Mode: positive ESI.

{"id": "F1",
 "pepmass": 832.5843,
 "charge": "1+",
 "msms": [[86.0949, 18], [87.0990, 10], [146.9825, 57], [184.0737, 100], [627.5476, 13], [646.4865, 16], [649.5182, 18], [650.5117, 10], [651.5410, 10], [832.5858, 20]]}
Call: Lipid PC 40:7 (C48H82NO8P, [M+H]+); chains and positions are not fixed. Observed at 394 s.
Peak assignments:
  146.9825 C4H4O4P+
  649.5182 C43H69O4+
  832.5858 C48H83NO8P+ (precursor)

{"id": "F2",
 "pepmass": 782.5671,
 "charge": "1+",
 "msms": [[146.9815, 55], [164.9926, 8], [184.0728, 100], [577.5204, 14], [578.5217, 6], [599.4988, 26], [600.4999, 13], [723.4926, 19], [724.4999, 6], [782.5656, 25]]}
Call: Composition C42H82NNaO8P+; not identified further. Class: Glycerophospholipids. Observed at 429 s.
Peak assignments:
  146.9815 C2H5NaO4P+
  164.9926 C2H7NaO5P+
  723.4926 C39H73NaO8P+ (loss of C3H9N)
  782.5656 C42H82NNaO8P+ (precursor)

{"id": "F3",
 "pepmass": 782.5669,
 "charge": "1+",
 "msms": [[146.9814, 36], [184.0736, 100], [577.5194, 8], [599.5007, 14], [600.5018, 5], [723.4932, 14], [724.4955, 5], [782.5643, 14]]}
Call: Composition C42H82NNaO8P+; not identified further. Class: Glycerophospholipids. Observed at 397 s.
Peak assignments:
  146.9814 C2H5NaO4P+
  723.4932 C39H73NaO8P+ (loss of C3H9N)
  782.5643 C42H82NNaO8P+ (precursor)

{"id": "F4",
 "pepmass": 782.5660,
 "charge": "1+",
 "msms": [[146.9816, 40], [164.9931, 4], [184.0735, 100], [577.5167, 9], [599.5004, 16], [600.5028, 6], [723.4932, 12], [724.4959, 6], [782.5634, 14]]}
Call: Composition C42H82NNaO8P+; not identified further. Class: Glycerophospholipids. Observed at 398 s.
Peak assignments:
  146.9816 C2H5NaO4P+
  723.4932 C39H73NaO8P+ (loss of C3H9N)
  782.5634 C42H82NNaO8P+ (precursor)

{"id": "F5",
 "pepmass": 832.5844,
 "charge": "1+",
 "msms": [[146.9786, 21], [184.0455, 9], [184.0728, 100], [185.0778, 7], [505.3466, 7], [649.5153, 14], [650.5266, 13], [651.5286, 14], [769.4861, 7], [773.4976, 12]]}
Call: Lipid PC 40:7 (C48H82NO8P, [M+H]+); chains and positions are not fixed. Observed at 382 s.
Peak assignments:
  184.0728 C5H15NO4P+

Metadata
Organism or sample type: Mus musculus
MS platform: impact
Genotype: ApoE knockout
Material: feces
Study: ApoE-Knockout Mice Hypoxia Antibiotics
Keywords: Fecal, Mouse, Hypoxia
Repository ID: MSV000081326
